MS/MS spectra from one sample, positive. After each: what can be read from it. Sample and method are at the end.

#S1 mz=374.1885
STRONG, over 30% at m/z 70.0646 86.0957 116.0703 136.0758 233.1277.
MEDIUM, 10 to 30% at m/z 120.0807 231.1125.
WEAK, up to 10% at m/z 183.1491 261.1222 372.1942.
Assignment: Best formula C20H27N3O2S as [M+H]+; not identified further. tR 419 s.
Peak assignments: 70.0646: C4H8N+ | 86.0957: C5H12N+ | 116.0703: C5H10NO2+ | 136.0758: C8H10NO+ | 231.1125: C13H15N2O2+ | 233.1277: C13H17N2O2+

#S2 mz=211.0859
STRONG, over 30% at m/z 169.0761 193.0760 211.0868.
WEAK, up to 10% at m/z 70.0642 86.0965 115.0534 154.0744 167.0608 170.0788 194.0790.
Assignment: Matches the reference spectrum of 1-acetyl beta carboline. Formula C13H10N2O, ion [M+H]+, structure c12ccnc(C(C)=O)c1[nH]c1ccccc12. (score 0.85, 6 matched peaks). tR 453 s.
Peak assignments: 167.0608: C11H7N2+ (loss of C2H4O) | 169.0761: C11H9N2+ (loss of C2H2O) | 193.0760: C13H9N2+ (loss of H2O) | 211.0868: C13H11N2O+ precursor

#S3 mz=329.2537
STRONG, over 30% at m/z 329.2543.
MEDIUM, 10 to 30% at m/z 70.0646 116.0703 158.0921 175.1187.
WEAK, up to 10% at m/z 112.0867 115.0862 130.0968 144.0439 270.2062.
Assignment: Level 2: C10:0 N-Acyl Arginine | C16H32N4O3 | [M+H]+ | CCCCCCCCCC(=O)NC(CCCN=C(N)N)C(=O)O. tR 438 s.
Peak assignments: 70.0646: C4H8N+ | 112.0867: C5H10N3+ | 115.0862: C5H11N2O+ | 116.0703: C5H10NO2+ | 130.0968: C5H12N3O+ | 158.0921: C6H12N3O2+ (*C(CCCN=C(N)N)C(=O)O) | 175.1187: C6H15N4O2+ (*NC(CCCN=C(N)N)C(=O)O) | 270.2062: C15H28NO3+ (*CCCC(NC(=O)CCCCCCCCC)C(=O)O) | 329.2543: C16H33N4O3+ precursor

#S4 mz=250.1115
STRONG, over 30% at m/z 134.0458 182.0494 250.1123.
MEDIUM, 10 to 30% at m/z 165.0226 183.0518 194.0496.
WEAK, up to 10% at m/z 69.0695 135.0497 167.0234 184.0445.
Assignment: C11H16N5S+; most likely C11H15N5S as [M+H]+. No structure assigned. Class: Imidazopyrimidines. Estimated probability 0.98. tR 427 s.
Possible structures for C11H15N5S [M+H]+ (probability): N-(3-methylbut-2-enyl)-2-methylsulfanyl-7H-purin-6-amine, CSc1nc(NCC=C(C)C)c2[nH]cnc2n1 (0.34) | not listed (0.66)
Peak assignments: 134.0458: C5H4N5+ | 165.0226: C6H5N4S+ (loss of C5H11N) | 182.0494: C6H8N5S+ (loss of C5H8) | 194.0496: C7H8N5S+ (loss of C4H8) | 250.1123: C11H16N5S+ precursor

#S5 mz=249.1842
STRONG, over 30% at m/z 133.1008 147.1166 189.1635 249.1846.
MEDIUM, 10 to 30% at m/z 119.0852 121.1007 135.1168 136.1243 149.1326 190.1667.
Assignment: Ion formula C16H25O2+; adduct and structure open. Estimated probability 1.00. tR 695 s.
Peak assignments: 119.0852: C9H11+ | 121.1007: C9H13+ | 133.1008: C10H13+ | 135.1168: C10H15+ | 147.1166: C11H15+ | 149.1326: C11H17+ | 189.1635: C14H21+ (loss of C2H4O2) | 249.1846: C16H25O2+ precursor

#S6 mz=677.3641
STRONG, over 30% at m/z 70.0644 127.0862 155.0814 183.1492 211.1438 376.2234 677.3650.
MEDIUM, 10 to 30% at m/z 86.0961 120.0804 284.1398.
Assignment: C36H49N6O7+; most likely C36H48N6O7 as [M+H]+. No structure assigned. Estimated probability 0.92. tR 418 s.
Possible structures for C36H48N6O7 [M+H]+ (probability): CC(C)CC(NC(=O)C1CCCN1C(=O)C(Cc1ccccc1)NC(=O)C1CCCN1C(=O)CN)C(=O)NC(Cc1ccccc1)C(=O)O (in silico) (0.11) | CCC(C)C(NC(=O)C1CCCN1C(=O)C(Cc1ccccc1)NC(=O)C1CCCN1C(=O)CN)C(=O)NC(Cc1ccccc1)C(=O)O (in silico) (0.05) | not listed (0.84)
Peak assignments: 70.0644: C4H8N+ | 86.0961: C5H12N+ | 127.0862: C6H11N2O+ | 155.0814: C7H11N2O2+ | 284.1398: C18H20O3+• | 376.2234: C22H32O5+• | 677.3650: C36H49N6O7+ precursor

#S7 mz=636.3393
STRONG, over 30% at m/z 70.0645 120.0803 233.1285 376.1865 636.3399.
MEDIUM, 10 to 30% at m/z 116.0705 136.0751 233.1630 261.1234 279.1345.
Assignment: C34H46N5O7+; most likely C34H45N5O7 as [M+H]+. No structure assigned. Estimated probability 0.97. tR 401 s.
Possible structures for C34H45N5O7 [M+H]+ (probability): CCC(C)C(NC(=O)C(N)Cc1ccccc1)C(=O)N1CCCC1C(=O)NC(Cc1ccc(O)cc1)C(=O)N1CCCC1C(=O)O (in silico) (0.07) | CC(C)CC(NC(=O)C(N)Cc1ccccc1)C(=O)N1CCCC1C(=O)NC(Cc1ccc(O)cc1)C(=O)N1CCCC1C(=O)O (in silico) (0.03) | not listed (0.90)
Peak assignments: 70.0645: C4H8N+ | 116.0705: C5H10NO2+ | 136.0751: C8H10NO+ | 233.1285: C13H17N2O2+ | 233.1630: C12H19N5+• | 261.1234: C14H17N2O3+ | 376.1865: C19H26N3O5+ | 636.3399: C34H46N5O7+ precursor

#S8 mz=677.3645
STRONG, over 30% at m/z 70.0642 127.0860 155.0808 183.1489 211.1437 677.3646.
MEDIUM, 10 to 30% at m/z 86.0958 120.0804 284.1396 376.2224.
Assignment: C36H49N6O7+; most likely C36H48N6O7 as [M+H]+. No structure assigned. Estimated probability 0.92. tR 406 s.
Possible structures for C36H48N6O7 [M+H]+ (probability): CC(C)CC(NC(=O)C1CCCN1C(=O)C(Cc1ccccc1)NC(=O)C1CCCN1C(=O)CN)C(=O)NC(Cc1ccccc1)C(=O)O (in silico) (0.11) | CCC(C)C(NC(=O)C1CCCN1C(=O)C(Cc1ccccc1)NC(=O)C1CCCN1C(=O)CN)C(=O)NC(Cc1ccccc1)C(=O)O (in silico) (0.05) | not listed (0.84)
Peak assignments: 70.0642: C4H8N+ | 86.0958: C5H12N+ | 127.0860: C6H11N2O+ | 155.0808: C7H11N2O2+ | 284.1396: C18H20O3+• | 376.2224: C20H30N3O4+ | 677.3646: C36H49N6O7+ precursor

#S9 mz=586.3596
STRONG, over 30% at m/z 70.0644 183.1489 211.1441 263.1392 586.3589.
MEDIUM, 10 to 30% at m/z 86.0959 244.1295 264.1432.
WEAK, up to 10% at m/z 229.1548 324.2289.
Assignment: C31H48N5O6+; most likely C31H47N5O6 as [M+H]+. No structure assigned. Estimated probability 1.00. tR 399 s.
Possible structures for C31H47N5O6 [M+H]+ (probability): CC(C)CC(N)C(=O)N1CCCC1C(=O)NC(CC(C)C)C(=O)N1CCCC1C(=O)NC(Cc1ccccc1)C(=O)O (0.27) | CCC(C)C(NC(=O)C1CCCN1C(=O)C(N)CC(C)C)C(=O)N1CCCC1C(=O)NC(Cc1ccccc1)C(=O)O (in silico) (0.06) | CCC(C)C(N)C(=O)N1CCCC1C(=O)NC(CC(C)C)C(=O)N1CCCC1C(=O)NC(Cc1ccccc1)C(=O)O (in silico) (0.03) | not listed (0.64)
Peak assignments: 70.0644: C4H8N+ | 86.0959: C5H12N+ | 263.1392: C14H19N2O3+ | 586.3589: C31H48N5O6+ precursor

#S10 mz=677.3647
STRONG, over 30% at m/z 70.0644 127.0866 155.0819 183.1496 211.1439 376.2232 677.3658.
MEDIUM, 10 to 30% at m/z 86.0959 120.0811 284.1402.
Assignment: C36H49N6O7+; most likely C36H48N6O7 as [M+H]+. No structure assigned. Class: Polypeptides. Estimated probability 0.92. tR 420 s.
Possible structures for C36H48N6O7 [M+H]+ (probability): CC(C)CC(NC(=O)C1CCCN1C(=O)C(Cc1ccccc1)NC(=O)C1CCCN1C(=O)CN)C(=O)NC(Cc1ccccc1)C(=O)O (in silico) (0.11) | CCC(C)C(NC(=O)C1CCCN1C(=O)C(Cc1ccccc1)NC(=O)C1CCCN1C(=O)CN)C(=O)NC(Cc1ccccc1)C(=O)O (in silico) (0.05) | not listed (0.84)
Peak assignments: 70.0644: C4H8N+ | 86.0959: C5H12N+ | 127.0866: C6H11N2O+ | 155.0819: C7H11N2O2+ | 284.1402: C18H20O3+• | 376.2232: C22H32O5+• | 677.3658: C36H49N6O7+ precursor

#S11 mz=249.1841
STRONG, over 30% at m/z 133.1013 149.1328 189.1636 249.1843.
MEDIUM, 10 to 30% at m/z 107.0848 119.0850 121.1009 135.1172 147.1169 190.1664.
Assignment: Ion formula C16H25O2+; adduct and structure open. Estimated probability 1.00. tR 709 s.
Peak assignments: 107.0848: C8H11+ | 119.0850: C9H11+ | 121.1009: C9H13+ | 133.1013: C10H13+ | 135.1172: C10H15+ | 147.1169: C11H15+ | 149.1328: C11H17+ | 189.1636: C14H21+ (loss of C2H4O2) | 249.1843: C16H25O2+ precursor

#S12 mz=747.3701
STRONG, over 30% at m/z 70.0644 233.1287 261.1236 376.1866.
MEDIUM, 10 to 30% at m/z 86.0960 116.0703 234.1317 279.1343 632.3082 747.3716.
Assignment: C39H51N6O9+; most likely C39H50N6O9 as [M+H]+. No structure assigned. Class: Polypeptides. Estimated probability 0.99. tR 420 s.
Possible structures for C39H50N6O9 [M+H]+ (probability): CC(C)CC(NC(=O)C(Cc1ccccc1)NC(=O)C1CCC(=O)N1)C(=O)N1CCCC1C(=O)NC(Cc1ccc(O)cc1)C(=O)N1CCCC1C(=O)O (in silico) (0.16) | not listed (0.84)
Peak assignments: 70.0644: C4H8N+ | 86.0960: C5H12N+ | 116.0703: C5H10NO2+ | 233.1287: C13H17N2O2+ | 261.1236: C14H17N2O3+ | 279.1343: C15H15N6+ | 747.3716: C39H51N6O9+ precursor

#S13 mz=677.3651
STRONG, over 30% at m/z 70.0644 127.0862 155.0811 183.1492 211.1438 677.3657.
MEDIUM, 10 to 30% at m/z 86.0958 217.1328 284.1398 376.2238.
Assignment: C36H49N6O7+; most likely C36H48N6O7 as [M+H]+. No structure assigned. Estimated probability 0.92. tR 405 s.
Possible structures for C36H48N6O7 [M+H]+ (probability): CC(C)CC(NC(=O)C1CCCN1C(=O)C(Cc1ccccc1)NC(=O)C1CCCN1C(=O)CN)C(=O)NC(Cc1ccccc1)C(=O)O (in silico) (0.11) | CCC(C)C(NC(=O)C1CCCN1C(=O)C(Cc1ccccc1)NC(=O)C1CCCN1C(=O)CN)C(=O)NC(Cc1ccccc1)C(=O)O (in silico) (0.05) | not listed (0.84)
Peak assignments: 70.0644: C4H8N+ | 86.0958: C5H12N+ | 127.0862: C6H11N2O+ | 155.0811: C7H11N2O2+ | 217.1328: C13H17N2O+ | 284.1398: C18H20O3+• | 677.3657: C36H49N6O7+ precursor

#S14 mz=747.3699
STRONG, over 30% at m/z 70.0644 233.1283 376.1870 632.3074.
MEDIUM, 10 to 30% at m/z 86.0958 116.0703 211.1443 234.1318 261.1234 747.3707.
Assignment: C39H51N6O9+; most likely C39H50N6O9 as [M+H]+. No structure assigned. Estimated probability 0.98. tR 409 s.
Possible structures for C39H50N6O9 [M+H]+ (probability): CC(C)CC(NC(=O)C(Cc1ccccc1)NC(=O)C1CCC(=O)N1)C(=O)N1CCCC1C(=O)NC(Cc1ccc(O)cc1)C(=O)N1CCCC1C(=O)O (in silico) (0.16) | not listed (0.84)
Peak assignments: 70.0644: C4H8N+ | 86.0958: C5H12N+ | 116.0703: C5H10NO2+ | 233.1283: C13H17N2O2+ | 261.1234: C14H17N2O3+ | 376.1870: C21H28O6+• | 747.3707: C39H51N6O9+ precursor

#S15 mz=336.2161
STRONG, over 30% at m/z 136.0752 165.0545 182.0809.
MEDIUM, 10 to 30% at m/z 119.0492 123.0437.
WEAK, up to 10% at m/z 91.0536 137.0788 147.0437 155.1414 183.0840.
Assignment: [M+H]+, C19H29NO4, CCCCCCCCCC(=O)NC(Cc1ccc(O)cc1)C(=O)O, C10:0 N-Acyl Tyrosine [level 2]. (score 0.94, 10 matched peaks). tR 581 s.
Peak assignments: 91.0536: C7H7+ benzyl/tropylium | 119.0492: C8H7O+ | 123.0437: C7H7O2+ | 136.0752: C8H10NO+ tyrosine immonium | 147.0437: C9H7O2+ | 165.0545: C9H9O3+ (*C(Cc1ccc(O)cc1)C(=O)O) | 182.0809: C9H12NO3+ (*NC(Cc1ccc(O)cc1)C(=O)O)

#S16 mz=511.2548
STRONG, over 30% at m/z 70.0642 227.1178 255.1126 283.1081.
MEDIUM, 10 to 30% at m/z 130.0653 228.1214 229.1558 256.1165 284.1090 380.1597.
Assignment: C27H35N4O6+; most likely C27H34N4O6 as [M+H]+. No structure assigned. Estimated probability 0.97. tR 428 s.
Peak assignments: 70.0642: C4H8N+ | 130.0653: C9H8N+ | 227.1178: C14H15N2O+ | 255.1126: C15H15N2O2+ | 380.1597: C21H22N3O4+

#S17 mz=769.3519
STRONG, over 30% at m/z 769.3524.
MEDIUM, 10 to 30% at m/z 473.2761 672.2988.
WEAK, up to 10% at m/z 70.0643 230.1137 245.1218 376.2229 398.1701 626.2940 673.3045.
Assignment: C39H50N6NaO9+; most likely C39H50N6O9 as [M+Na]+. No structure assigned. Class: Polypeptides. Another ion of the same compound would help confirm this. Estimated probability 0.90. tR 418 s.
Peak assignments: 70.0643: C4H8N+ | 245.1218: C7H18N4NaO4+ | 398.1701: C21H24N3O5+ | 473.2761: C28H38N2NaO3+ | 672.2988: C34H43N5NaO8+ (loss of C5H7NO) | 769.3524: C39H50N6NaO9+ precursor

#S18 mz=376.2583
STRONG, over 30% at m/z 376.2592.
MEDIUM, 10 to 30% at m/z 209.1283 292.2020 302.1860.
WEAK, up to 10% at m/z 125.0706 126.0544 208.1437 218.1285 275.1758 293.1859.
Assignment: Ion formula C21H34N3O3+; adduct and structure open. Estimated probability 0.94. tR 568 s.
Peak assignments: 125.0706: C6H9N2O+ | 126.0544: C6H8NO2+ | 208.1437: C11H18N3O+ | 209.1283: C11H17N2O2+ | 218.1285: C12H16N3O+ | 292.2020: C16H26N3O2+ (loss of C5H8O) | 293.1859: C16H25N2O3+ (loss of C5H9N) | 302.1860: C17H24N3O2+ (loss of C4H10O) | 376.2592: C21H34N3O3+ precursor

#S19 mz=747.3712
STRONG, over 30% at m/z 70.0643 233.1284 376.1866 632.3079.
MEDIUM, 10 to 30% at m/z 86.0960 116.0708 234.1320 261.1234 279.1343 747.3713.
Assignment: C39H51N6O9+; most likely C39H50N6O9 as [M+H]+. No structure assigned. Estimated probability 0.99. tR 397 s.
Possible structures for C39H50N6O9 [M+H]+ (probability): CC(C)CC(NC(=O)C(Cc1ccccc1)NC(=O)C1CCC(=O)N1)C(=O)N1CCCC1C(=O)NC(Cc1ccc(O)cc1)C(=O)N1CCCC1C(=O)O (in silico) (0.16) | not listed (0.84)
Peak assignments: 70.0643: C4H8N+ | 86.0960: C5H12N+ | 116.0708: C5H10NO2+ | 233.1284: C13H17N2O2+ | 261.1234: C14H17N2O3+ | 279.1343: C15H15N6+ | 747.3713: C39H51N6O9+ precursor

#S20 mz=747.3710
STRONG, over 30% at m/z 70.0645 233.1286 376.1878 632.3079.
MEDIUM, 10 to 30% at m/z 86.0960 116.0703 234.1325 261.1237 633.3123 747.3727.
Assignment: C39H51N6O9+; most likely C39H50N6O9 as [M+H]+. No structure assigned. Estimated probability 0.99. tR 410 s.
Possible structures for C39H50N6O9 [M+H]+ (probability): CC(C)CC(NC(=O)C(Cc1ccccc1)NC(=O)C1CCC(=O)N1)C(=O)N1CCCC1C(=O)NC(Cc1ccc(O)cc1)C(=O)N1CCCC1C(=O)O (in silico) (0.16) | not listed (0.84)
Peak assignments: 70.0645: C4H8N+ | 86.0960: C5H12N+ | 116.0703: C5H10NO2+ | 233.1286: C13H17N2O2+ | 747.3727: C39H51N6O9+ precursor

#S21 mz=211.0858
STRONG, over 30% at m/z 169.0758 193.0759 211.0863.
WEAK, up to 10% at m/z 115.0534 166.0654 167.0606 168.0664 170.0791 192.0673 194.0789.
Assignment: Level 2: 1-acetyl beta carboline | C13H10N2O | [M+H]+ | c1cccc2[nH]c3c(C(C)=O)nccc3c12. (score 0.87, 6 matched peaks). tR 455 s.
Peak assignments: 166.0654: C12H8N+ (loss of CH3NO) | 167.0606: C11H7N2+ (loss of C2H4O) | 169.0758: C11H9N2+ (loss of C2H2O) | 193.0759: C13H9N2+ (loss of H2O) | 211.0863: C13H11N2O+ precursor

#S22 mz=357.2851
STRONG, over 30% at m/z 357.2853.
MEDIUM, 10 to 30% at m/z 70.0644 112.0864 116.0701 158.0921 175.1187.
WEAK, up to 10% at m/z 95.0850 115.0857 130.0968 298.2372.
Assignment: Putatively Arg-C12:0 (C18H36N4O3, [M+H]+): C(CCCCCCCCC)CC(=O)NC(CCCN=C(N)N)C(=O)O Branching and double-bond position are not determined by this spectrum. tR 536 s.
Peak assignments: 70.0644: C4H8N+ | 95.0850: C7H11+ | 112.0864: C5H10N3+ | 115.0857: C5H11N2O+ | 116.0701: C5H10NO2+ | 130.0968: C5H12N3O+ | 158.0921: C6H12N3O2+ | 175.1187: C6H15N4O2+ | 298.2372: C17H32NO3+ (loss of CH5N3) | 357.2853: C18H37N4O3+ precursor

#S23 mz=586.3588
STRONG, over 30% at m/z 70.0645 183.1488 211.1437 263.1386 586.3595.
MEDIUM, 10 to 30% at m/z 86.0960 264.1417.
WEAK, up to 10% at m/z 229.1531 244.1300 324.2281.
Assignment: C31H48N5O6+; most likely C31H47N5O6 as [M+H]+. No structure assigned. Estimated probability 1.00. tR 398 s.
Possible structures for C31H47N5O6 [M+H]+ (probability): CC(C)CC(N)C(=O)N1CCCC1C(=O)NC(CC(C)C)C(=O)N1CCCC1C(=O)NC(Cc1ccccc1)C(=O)O (0.27) | CCC(C)C(NC(=O)C1CCCN1C(=O)C(N)CC(C)C)C(=O)N1CCCC1C(=O)NC(Cc1ccccc1)C(=O)O (in silico) (0.06) | CCC(C)C(N)C(=O)N1CCCC1C(=O)NC(CC(C)C)C(=O)N1CCCC1C(=O)NC(Cc1ccccc1)C(=O)O (in silico) (0.03) | not listed (0.64)
Peak assignments: 70.0645: C4H8N+ | 86.0960: C5H12N+ | 263.1386: C14H19N2O3+ | 586.3595: C31H48N5O6+ precursor

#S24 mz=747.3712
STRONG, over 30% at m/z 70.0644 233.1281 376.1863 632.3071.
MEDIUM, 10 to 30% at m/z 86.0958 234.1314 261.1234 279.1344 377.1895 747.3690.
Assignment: C39H51N6O9+; most likely C39H50N6O9 as [M+H]+. No structure assigned. Class: Polypeptides. Estimated probability 0.99. tR 407 s.
Possible structures for C39H50N6O9 [M+H]+ (probability): CC(C)CC(NC(=O)C(Cc1ccccc1)NC(=O)C1CCC(=O)N1)C(=O)N1CCCC1C(=O)NC(Cc1ccc(O)cc1)C(=O)N1CCCC1C(=O)O (in silico) (0.16) | not listed (0.84)
Peak assignments: 70.0644: C4H8N+ | 86.0958: C5H12N+ | 233.1281: C13H17N2O2+ | 261.1234: C14H17N2O3+ | 279.1344: C15H15N6+ | 376.1863: C19H26N3O5+ | 632.3071: C34H42N5O7+ | 747.3690: C39H51N6O9+ precursor

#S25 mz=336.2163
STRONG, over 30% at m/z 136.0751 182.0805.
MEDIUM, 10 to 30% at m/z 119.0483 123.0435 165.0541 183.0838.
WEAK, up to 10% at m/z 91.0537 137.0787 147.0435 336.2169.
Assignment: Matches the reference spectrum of C10:0 N-Acyl Tyrosine. Formula C19H29NO4, ion [M+H]+, structure CCCCCCCCCC(=O)NC(Cc1ccc(O)cc1)C(=O)O. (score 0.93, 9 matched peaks). tR 579 s.
Peak assignments: 91.0537: C7H7+ benzyl/tropylium | 119.0483: C8H7O+ | 123.0435: C7H7O2+ | 136.0751: C8H10NO+ tyrosine immonium | 147.0435: C9H7O2+ | 165.0541: C9H9O3+ (*C(Cc1ccc(O)cc1)C(=O)O) | 182.0805: C9H12NO3+ (*NC(Cc1ccc(O)cc1)C(=O)O) | 336.2169: C19H30NO4+ precursor

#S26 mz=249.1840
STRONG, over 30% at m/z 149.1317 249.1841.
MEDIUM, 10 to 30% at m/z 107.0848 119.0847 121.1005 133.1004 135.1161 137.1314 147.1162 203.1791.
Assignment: Ion formula C16H25O2+; adduct and structure open. Estimated probability 1.00. tR 722 s.
Peak assignments: 107.0848: C8H11+ | 119.0847: C9H11+ | 121.1005: C9H13+ | 133.1004: C10H13+ | 135.1161: C10H15+ | 137.1314: C10H17+ | 147.1162: C11H15+ | 149.1317: C11H17+ | 203.1791: C15H23+ (loss of CH2O2) | 249.1841: C16H25O2+ precursor

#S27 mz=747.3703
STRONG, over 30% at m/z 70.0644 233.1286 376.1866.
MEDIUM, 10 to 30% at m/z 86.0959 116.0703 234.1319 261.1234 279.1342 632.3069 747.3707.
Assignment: C39H51N6O9+; most likely C39H50N6O9 as [M+H]+. No structure assigned. Estimated probability 0.99. tR 421 s.
Possible structures for C39H50N6O9 [M+H]+ (probability): CC(C)CC(NC(=O)C(Cc1ccccc1)NC(=O)C1CCC(=O)N1)C(=O)N1CCCC1C(=O)NC(Cc1ccc(O)cc1)C(=O)N1CCCC1C(=O)O (in silico) (0.16) | not listed (0.84)
Peak assignments: 70.0644: C4H8N+ | 86.0959: C5H12N+ | 116.0703: C5H10NO2+ | 233.1286: C13H17N2O2+ | 261.1234: C14H17N2O3+ | 279.1342: C15H15N6+ | 632.3069: C34H42N5O7+ | 747.3707: C39H51N6O9+ precursor

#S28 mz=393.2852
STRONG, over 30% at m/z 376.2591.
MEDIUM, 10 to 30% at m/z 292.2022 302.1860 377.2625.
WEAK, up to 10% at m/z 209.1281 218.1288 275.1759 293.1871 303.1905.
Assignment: Ion formula C21H37N4O3+; adduct and structure open. Estimated probability 0.97. tR 571 s.
Peak assignments: 209.1281: C11H17N2O2+ | 292.2022: C18H28O3+• | 302.1860: C19H26O3+• | 376.2591: C21H34N3O3+ (loss of NH3)

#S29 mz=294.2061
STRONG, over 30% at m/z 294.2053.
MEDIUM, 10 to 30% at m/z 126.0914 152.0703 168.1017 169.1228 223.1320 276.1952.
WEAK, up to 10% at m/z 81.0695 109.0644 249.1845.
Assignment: C17H28NO3+; most likely C17H27NO3 as [M+H]+. No structure assigned. Estimated probability 0.91. tR 459 s.
Peak assignments: 81.0695: C6H9+ | 109.0644: C7H9O+ | 126.0914: C7H12NO+ | 152.0703: C8H10NO2+ | 168.1017: C9H14NO2+ | 169.1228: C10H17O2+ | 223.1320: C13H19O3+ (loss of C4H9N) | 249.1845: C16H25O2+ (loss of CH3NO) | 276.1952: C17H26NO2+ (loss of H2O) | 294.2053: C17H28NO3+ precursor

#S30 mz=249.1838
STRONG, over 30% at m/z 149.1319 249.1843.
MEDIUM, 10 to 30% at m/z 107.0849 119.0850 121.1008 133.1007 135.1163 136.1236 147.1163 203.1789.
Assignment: Ion formula C16H25O2+; adduct and structure open. Estimated probability 1.00. tR 723 s.
Peak assignments: 107.0849: C8H11+ | 119.0850: C9H11+ | 121.1008: C9H13+ | 133.1007: C10H13+ | 135.1163: C10H15+ | 147.1163: C11H15+ | 149.1319: C11H17+ | 203.1789: C15H23+ (loss of CH2O2) | 249.1843: C16H25O2+ precursor

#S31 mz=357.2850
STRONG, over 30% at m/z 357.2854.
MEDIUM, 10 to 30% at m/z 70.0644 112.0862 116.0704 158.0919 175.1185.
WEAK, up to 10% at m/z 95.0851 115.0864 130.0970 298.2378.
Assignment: C18H36N4O3, seen as [M+H]+. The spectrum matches Arg-C12:0, CCCCCCCCCCCC(=O)NC(CCCN=C(N)N)C(=O)O (MSI level 2). Chain isomers are possible. tR 539 s.
Peak assignments: 70.0644: C4H8N+ | 95.0851: C7H11+ | 112.0862: C5H10N3+ | 115.0864: C5H11N2O+ | 116.0704: C5H10NO2+ | 130.0970: C5H12N3O+ | 158.0919: C6H12N3O2+ | 175.1185: C6H15N4O2+ | 357.2854: C18H37N4O3+ precursor

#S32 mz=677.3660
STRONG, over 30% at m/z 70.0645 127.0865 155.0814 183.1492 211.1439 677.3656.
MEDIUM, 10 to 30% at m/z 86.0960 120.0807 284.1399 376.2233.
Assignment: C36H49N6O7+; most likely C36H48N6O7 as [M+H]+. No structure assigned. Estimated probability 0.91. tR 403 s.
Possible structures for C36H48N6O7 [M+H]+ (probability): CC(C)CC(NC(=O)C1CCCN1C(=O)C(Cc1ccccc1)NC(=O)C1CCCN1C(=O)CN)C(=O)NC(Cc1ccccc1)C(=O)O (in silico) (0.11) | CCC(C)C(NC(=O)C1CCCN1C(=O)C(Cc1ccccc1)NC(=O)C1CCCN1C(=O)CN)C(=O)NC(Cc1ccccc1)C(=O)O (in silico) (0.05) | not listed (0.84)
Peak assignments: 70.0645: C4H8N+ | 86.0960: C5H12N+ | 127.0865: C6H11N2O+ | 155.0814: C7H11N2O2+ | 284.1399: C18H20O3+• | 376.2233: C22H32O5+• | 677.3656: C36H49N6O7+ precursor

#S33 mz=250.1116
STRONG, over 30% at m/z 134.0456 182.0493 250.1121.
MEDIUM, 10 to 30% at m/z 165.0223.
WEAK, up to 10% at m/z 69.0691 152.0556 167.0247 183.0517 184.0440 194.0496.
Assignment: C11H16N5S+; most likely C11H15N5S as [M+H]+. No structure assigned. Estimated probability 0.98. tR 426 s.
Possible structures for C11H15N5S [M+H]+ (probability): N-(3-methylbut-2-enyl)-2-methylsulfanyl-7H-purin-6-amine, CSc1nc(NCC=C(C)C)c2[nH]cnc2n1 (0.34) | not listed (0.66)
Peak assignments: 134.0456: C5H4N5+ | 165.0223: C6H5N4S+ (loss of C5H11N) | 182.0493: C6H8N5S+ (loss of C5H8) | 194.0496: C7H8N5S+ (loss of C4H8) | 250.1121: C11H16N5S+ precursor

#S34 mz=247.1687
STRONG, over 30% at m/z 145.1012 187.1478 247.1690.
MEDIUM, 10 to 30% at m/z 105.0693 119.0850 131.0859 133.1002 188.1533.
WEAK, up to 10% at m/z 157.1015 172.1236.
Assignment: Ion formula C16H23O2+; adduct and structure open. Estimated probability 1.00. tR 667 s.
Peak assignments: 105.0693: C8H9+ | 119.0850: C9H11+ | 131.0859: C10H11+ | 133.1002: C10H13+ | 145.1012: C11H13+ | 157.1015: C12H13+ (loss of C4H10O2) | 187.1478: C14H19+ (loss of C2H4O2) | 247.1690: C16H23O2+ precursor

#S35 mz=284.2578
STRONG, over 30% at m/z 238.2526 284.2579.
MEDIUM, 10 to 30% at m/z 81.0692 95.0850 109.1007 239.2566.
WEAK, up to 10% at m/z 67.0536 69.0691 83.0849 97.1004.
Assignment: C17H34NO2+; most likely C17H33NO2 as [M+H]+. No structure assigned. Estimated probability 0.96. tR 629 s.
Possible structures for C17H33NO2 [M+H]+ (probability): CCCCCCCCCCCC1CCCC(C(=O)O)N1 (in silico) (0.09) | CCCCCCC=CCCCCCCCC(N)C(=O)O (in silico) (0.08) | 5-dodecylpyrrolidine-2-carboxylic acid, CCCCCCCCCCCCC1CCC(C(=O)O)N1 (0.08) | not listed (0.75)
Peak assignments: 67.0536: C5H7+ | 69.0691: C5H9+ | 81.0692: C6H9+ | 83.0849: C6H11+ | 95.0850: C7H11+ | 97.1004: C7H13+ | 109.1007: C8H13+ | 238.2526: C16H32N+ (loss of CH2O2) | 284.2579: C17H34NO2+ precursor

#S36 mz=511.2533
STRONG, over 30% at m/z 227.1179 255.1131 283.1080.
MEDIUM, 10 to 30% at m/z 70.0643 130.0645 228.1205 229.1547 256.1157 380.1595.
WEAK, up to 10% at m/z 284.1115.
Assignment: C27H35N4O6+; most likely C27H34N4O6 as [M+H]+. No structure assigned. Estimated probability 0.97. tR 429 s.
Peak assignments: 70.0643: C4H8N+ | 130.0645: C9H8N+ | 227.1179: C14H15N2O+ | 380.1595: C21H22N3O4+

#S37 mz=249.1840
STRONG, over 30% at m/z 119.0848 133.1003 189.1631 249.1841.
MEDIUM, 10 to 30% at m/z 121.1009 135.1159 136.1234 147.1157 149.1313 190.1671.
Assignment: Ion formula C16H25O2+; adduct and structure open. Estimated probability 1.00. tR 694 s.
Peak assignments: 119.0848: C9H11+ | 121.1009: C9H13+ | 133.1003: C10H13+ | 135.1159: C10H15+ | 147.1157: C11H15+ | 149.1313: C11H17+ | 189.1631: C14H21+ (loss of C2H4O2) | 249.1841: C16H25O2+ precursor

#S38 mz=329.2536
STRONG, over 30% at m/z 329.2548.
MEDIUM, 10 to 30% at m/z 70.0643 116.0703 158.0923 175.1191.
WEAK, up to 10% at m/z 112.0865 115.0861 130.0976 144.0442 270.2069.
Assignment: C16H32N4O3, seen as [M+H]+. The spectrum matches C10:0 N-Acyl Arginine, CCCCCCCCCC(=O)NC(CCCN=C(N)N)C(=O)O (MSI level 2). tR 439 s.
Peak assignments: 70.0643: C4H8N+ | 112.0865: C5H10N3+ | 115.0861: C5H11N2O+ | 116.0703: C5H10NO2+ | 130.0976: C5H12N3O+ | 158.0923: C6H12N3O2+ (*C(CCCN=C(N)N)C(=O)O) | 175.1191: C6H15N4O2+ (*NC(CCCN=C(N)N)C(=O)O) | 329.2548: C16H33N4O3+ precursor

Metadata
Sample origin: Burkholderia
Mass spectrometer: impact
Preparation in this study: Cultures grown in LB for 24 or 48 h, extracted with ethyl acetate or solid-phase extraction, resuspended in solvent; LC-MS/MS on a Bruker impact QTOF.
Extract: solid-phase extraction
Time: 48 h
Strain: Burkholderia multivorans ATCC 17616
Medium: LB
Dataset: Burkholderia trimethoprim LB
Tags: Burkholderia, Trimethoprim
MassIVE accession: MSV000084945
